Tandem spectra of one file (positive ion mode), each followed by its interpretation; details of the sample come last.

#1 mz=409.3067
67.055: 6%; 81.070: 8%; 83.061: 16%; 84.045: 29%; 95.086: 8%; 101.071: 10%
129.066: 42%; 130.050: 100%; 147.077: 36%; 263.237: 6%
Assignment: Likely formula C23H40N2O4 ([M+H]+, ion C23H41N2O4+). Likely class: Carboxylic acids and derivatives. tR 6.4 min.

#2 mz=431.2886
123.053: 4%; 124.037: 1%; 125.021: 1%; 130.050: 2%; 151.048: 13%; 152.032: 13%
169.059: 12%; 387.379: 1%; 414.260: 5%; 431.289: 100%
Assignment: Likely formula C23H40N2O4 ([M+Na]+, ion C23H40N2NaO4+). Likely class: Carboxylic acids and derivatives. tR 6.4 min.

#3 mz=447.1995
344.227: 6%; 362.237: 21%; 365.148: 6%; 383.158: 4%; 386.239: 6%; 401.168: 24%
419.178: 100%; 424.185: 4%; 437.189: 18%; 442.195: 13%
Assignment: No annotation. tR 6.4 min.

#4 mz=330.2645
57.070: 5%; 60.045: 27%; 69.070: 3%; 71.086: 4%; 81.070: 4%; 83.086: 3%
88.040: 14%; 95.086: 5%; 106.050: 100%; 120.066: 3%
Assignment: Assigned ions: 106.050 C3H8NO3+, 95.086 C7H11+, 88.040 C3H6NO2+, 60.045 C2H6NO+, 57.070 C4H9+. Likely formula C18H35NO4 ([M+H]+, ion C18H36NO4+). Likely class: Carboxylic acids and derivatives. tR 6.5 min.

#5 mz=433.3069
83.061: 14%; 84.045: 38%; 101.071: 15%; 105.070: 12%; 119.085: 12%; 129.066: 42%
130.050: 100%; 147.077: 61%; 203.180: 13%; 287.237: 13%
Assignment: Assigned ions: 147.077 C5H11N2O3+, 130.050 C5H8NO3+. Likely formula C25H40N2O4 ([M+H]+, ion C25H41N2O4+). Likely class: Carboxylic acids and derivatives. tR 6.5 min.

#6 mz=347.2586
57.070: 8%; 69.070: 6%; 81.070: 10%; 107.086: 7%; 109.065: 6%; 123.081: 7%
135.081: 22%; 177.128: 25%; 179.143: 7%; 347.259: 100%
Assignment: The ion is C22H35O3+. tR 6.5 min.

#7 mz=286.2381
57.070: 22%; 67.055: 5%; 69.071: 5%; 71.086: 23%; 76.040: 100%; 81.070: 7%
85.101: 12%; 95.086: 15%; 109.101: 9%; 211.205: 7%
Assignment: Fragments: 76.040 C2H6NO2+, 71.086 C5H11+, 57.070 C4H9+. C16H31NO3, seen as [M+H]+. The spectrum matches Gly-C14:0, CCCCCCCCCCCCCC(=O)NCC(=O)O (MSI level 2). The spectrum does not place double bonds or branches. tR 6.5 min.

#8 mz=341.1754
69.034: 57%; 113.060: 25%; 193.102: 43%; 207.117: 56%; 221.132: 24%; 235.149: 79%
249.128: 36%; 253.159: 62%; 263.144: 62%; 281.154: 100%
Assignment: Formula only (level 4): ion C21H25O4+; adduct uncertain. tR 6.6 min.

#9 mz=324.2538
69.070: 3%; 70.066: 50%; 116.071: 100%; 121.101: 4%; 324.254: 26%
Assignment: Likely formula C19H33NO3 ([M+H]+, ion C19H34NO3+). Likely class: Carboxylic acids and derivatives. tR 6.6 min.

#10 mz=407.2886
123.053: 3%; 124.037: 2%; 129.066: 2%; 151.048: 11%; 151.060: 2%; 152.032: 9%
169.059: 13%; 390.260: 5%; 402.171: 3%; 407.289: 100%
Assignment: Assigned ions: 169.059 C5H10N2NaO3+, 152.032 C5H7NNaO3+, 151.048 C5H8N2NaO2+. Tentative: Gln-C16:0 (C21H40N2O4, [M+Na]+), CCCCCCCCCCCCCCCC(=O)NC(CCC(N)=O)C(=O)O, or a close isomer. Chain isomers are possible. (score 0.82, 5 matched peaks). tR 6.6 min.

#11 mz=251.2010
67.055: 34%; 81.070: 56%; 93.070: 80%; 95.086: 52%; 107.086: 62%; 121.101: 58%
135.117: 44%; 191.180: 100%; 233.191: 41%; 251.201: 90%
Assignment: Putatively Sclareolide (C16H26O2, [M+H]+): C12(C)CCCC(C)(C)C1CCC1(C)OC(=O)CC12. tR 6.7 min.

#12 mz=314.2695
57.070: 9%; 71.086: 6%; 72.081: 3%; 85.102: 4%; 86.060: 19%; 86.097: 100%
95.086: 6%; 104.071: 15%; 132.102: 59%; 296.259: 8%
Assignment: Likely formula C18H35NO3 ([M+H]+, ion C18H36NO3+). Likely class: Carboxylic acids and derivatives. tR 6.7 min.
Candidates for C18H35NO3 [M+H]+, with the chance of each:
- 0.30 2-(dodecanoylamino)-4-methylpentanoic acid, CCCCCCCCCCCC(=O)NC(CC(C)C)C(=O)O
- 0.70 other

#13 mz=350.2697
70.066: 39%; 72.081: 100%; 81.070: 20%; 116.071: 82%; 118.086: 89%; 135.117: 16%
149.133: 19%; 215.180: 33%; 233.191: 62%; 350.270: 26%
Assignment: Fragments: 233.191 C16H25O+, 215.180 C16H23+, 149.133 C11H17+, 118.086 C5H12NO2+, 81.070 C6H9+, 72.081 C4H10N+. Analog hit: FA 14:2 amide of valine | [M+H]+ | delta +26.0157 | +C2H2. Likely C21H35NO3, observed as [M+H]+. The formula is firmer than the structure. tR 6.8 min.

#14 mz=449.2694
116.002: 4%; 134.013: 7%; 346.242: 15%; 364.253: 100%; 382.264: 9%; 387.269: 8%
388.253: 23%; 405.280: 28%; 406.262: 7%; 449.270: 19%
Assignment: No annotation. tR 6.8 min.

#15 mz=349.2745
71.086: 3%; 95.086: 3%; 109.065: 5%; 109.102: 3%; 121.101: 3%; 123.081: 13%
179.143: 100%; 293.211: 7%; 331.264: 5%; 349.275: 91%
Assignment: The ion is C22H37O3+. Likely class: Fatty Acyls. tR 6.9 min.

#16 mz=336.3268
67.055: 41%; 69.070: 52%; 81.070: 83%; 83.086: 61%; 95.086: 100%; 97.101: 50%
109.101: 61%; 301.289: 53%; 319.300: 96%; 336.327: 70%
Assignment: Peaks explained: 319.300 C22H39O+, 301.289 C22H37+, 109.101 C8H13+, 95.086 C7H11+, 83.086 C6H11+, 81.070 C6H9+. Likely formula C22H41NO ([M+H]+, ion C22H42NO+). tR 7.3 min.

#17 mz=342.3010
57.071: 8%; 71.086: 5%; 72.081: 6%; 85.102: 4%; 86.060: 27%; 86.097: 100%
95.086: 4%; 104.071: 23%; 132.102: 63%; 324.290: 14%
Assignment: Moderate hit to Leu-C14:0, CCCCCCCCCCCCCC(=O)NC(CC(C)C)C(=O)O; C20H39NO3 as [M+H]+. The formula is firmer than the structure. Chain, branch and double-bond positions are not determined. tR 7.4 min.

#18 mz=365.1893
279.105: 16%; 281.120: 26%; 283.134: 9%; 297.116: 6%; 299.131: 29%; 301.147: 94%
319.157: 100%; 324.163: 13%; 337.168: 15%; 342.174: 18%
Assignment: No annotation. tR 7.5 min.

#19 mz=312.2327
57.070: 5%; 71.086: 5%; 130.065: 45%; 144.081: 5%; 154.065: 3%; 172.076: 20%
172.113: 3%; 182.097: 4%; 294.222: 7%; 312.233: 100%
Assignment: Likely formula C21H29NO ([M+H]+, ion C21H30NO+). tR 7.6 min.

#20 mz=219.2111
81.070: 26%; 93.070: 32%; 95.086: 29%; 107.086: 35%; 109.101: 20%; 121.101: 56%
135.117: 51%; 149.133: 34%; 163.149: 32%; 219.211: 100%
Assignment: The ion is C16H27+. tR 7.6 min.

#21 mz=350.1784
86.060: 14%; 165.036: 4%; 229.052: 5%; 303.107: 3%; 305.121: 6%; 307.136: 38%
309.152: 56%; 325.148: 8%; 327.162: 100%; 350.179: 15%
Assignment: Unassigned. tR 7.6 min.

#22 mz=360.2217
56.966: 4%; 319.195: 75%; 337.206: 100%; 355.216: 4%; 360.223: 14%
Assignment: Unassigned. tR 7.8 min.

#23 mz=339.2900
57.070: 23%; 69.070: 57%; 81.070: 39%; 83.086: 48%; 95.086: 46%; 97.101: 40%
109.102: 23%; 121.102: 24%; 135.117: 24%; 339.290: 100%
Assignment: Likely formula C21H40O4 ([M+H-H2O]+, ion C21H39O3+). Likely class: Glycerolipids. tR 7.9 min.

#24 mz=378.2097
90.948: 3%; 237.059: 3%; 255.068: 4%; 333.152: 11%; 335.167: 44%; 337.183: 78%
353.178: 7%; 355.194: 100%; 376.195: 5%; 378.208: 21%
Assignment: Not annotated. tR 8.3 min.

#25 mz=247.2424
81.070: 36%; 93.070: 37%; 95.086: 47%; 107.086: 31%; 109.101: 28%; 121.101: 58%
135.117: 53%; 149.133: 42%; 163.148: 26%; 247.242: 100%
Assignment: Peaks explained: 135.117 C10H15+, 121.101 C9H13+. The ion is C18H31+. tR 8.3 min.

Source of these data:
Study organism: Bacteria
Instrument: Q Exactive
Treatment: iron added
Strain: JB182
Dataset: Cheese culture extracts 20190516
Repository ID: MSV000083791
